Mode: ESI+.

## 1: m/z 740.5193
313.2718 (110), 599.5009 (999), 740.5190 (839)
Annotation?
Ion formula C41H75NO8P+; adduct and structure open. (p = 1.00). RT 6.3 min.
Peaks: m/z 599.5009 C39H67O4+ (C2H8NO4P lost); m/z 740.5190 C41H75NO8P+ precursor

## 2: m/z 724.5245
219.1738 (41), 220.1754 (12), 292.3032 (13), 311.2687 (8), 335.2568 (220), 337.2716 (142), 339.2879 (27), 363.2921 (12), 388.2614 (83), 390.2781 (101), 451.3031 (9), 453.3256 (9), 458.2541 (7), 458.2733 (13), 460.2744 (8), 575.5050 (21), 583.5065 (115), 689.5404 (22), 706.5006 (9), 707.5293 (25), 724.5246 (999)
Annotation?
Likely formula C41H74NO7P ([M+H]+, ion C41H75NO7P+). (p = 0.96). RT 6.3 min.
Peaks: m/z 219.1738 C15H23O+; m/z 335.2568 C21H35O3+; m/z 339.2879 C21H39O3+; m/z 575.5050 C37H67O4+ (C4H8NO3P lost); m/z 583.5065 C39H67O3+ (C2H8NO4P lost); m/z 707.5293 C41H74NO6P+•; m/z 724.5246 C41H75NO7P+ precursor

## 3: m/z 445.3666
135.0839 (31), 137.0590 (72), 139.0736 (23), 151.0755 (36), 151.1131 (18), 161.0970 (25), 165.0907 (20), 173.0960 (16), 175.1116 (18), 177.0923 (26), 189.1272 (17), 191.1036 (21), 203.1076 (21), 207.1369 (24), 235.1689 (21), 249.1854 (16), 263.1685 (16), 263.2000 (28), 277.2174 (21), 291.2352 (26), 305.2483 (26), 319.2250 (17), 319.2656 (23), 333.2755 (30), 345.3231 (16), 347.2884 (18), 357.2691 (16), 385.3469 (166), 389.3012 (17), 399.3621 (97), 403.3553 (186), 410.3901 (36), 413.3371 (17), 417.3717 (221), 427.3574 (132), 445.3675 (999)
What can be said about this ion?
Ion formula C29H49O3+; adduct and structure open. Class: Prenol lipids. (p = 0.97). RT 6.3 min.
Peaks: m/z 137.0590 C8H9O2+; m/z 151.0755 C9H11O2+; m/z 161.0970 C11H13O+; m/z 165.0907 C10H13O2+; m/z 173.0960 C12H13O+; m/z 175.1116 C12H15O+; m/z 177.0923 C11H13O2+; m/z 189.1272 C13H17O+; m/z 203.1076 C13H15O2+; m/z 207.1369 C13H19O2+; m/z 235.1689 C15H23O2+; m/z 249.1854 C16H25O2+ (C13H24O lost); m/z 263.2000 C17H27O2+ (C12H22O lost); m/z 277.2174 C18H29O2+ (C11H20O lost); m/z 305.2483 C20H33O2+ (C9H16O lost); m/z 319.2250 C20H31O3+ (C9H18 lost); m/z 319.2656 C21H35O2+ (C8H14O lost); m/z 385.3469 C27H45O+ (C2H4O2 lost); m/z 399.3621 C28H47O+ (CH2O2 lost); m/z 403.3553 C27H47O2+ (C2H2O lost); m/z 417.3717 C28H49O2+ (CO lost); m/z 427.3574 C29H47O2+ (H2O lost); m/z 445.3675 C29H49O3+ precursor

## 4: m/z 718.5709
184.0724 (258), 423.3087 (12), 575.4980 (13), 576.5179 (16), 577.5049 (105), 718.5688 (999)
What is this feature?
Level 3: PC O-32:1 | C40H80NO7P | [M+H]+. RT 6.3 min.
Peaks: m/z 184.0724 C5H15NO4P+; m/z 718.5688 C40H81NO7P+ precursor

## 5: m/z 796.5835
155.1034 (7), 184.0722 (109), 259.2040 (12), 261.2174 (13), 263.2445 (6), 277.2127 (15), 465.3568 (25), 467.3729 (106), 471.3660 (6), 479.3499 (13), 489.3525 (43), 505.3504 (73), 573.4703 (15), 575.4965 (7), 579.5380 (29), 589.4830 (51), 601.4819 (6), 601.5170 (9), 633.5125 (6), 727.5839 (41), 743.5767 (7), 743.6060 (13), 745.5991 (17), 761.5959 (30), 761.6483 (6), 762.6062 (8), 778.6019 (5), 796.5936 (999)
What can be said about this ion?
Formula only (level 4): ion C45H83NO8P+; adduct uncertain. RT 6.3 min.
Peaks: m/z 184.0722 C9H12O4+•; m/z 465.3568 C28H49O5+; m/z 467.3729 C28H51O5+; m/z 479.3499 C25H52O6P+; m/z 489.3525 C30H50O3P+; m/z 589.4830 C37H65O5+; m/z 601.4819 C38H65O5+ (C7H18NO3P lost); m/z 601.5170 C39H69O4+ (C6H14NO4P lost); m/z 796.5936 C45H83NO8P+ precursor

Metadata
Species: Homo sapiens
Run details: material: white adipose tissue; treatment: vehicle control (untreated); method: positive ion mode
Project: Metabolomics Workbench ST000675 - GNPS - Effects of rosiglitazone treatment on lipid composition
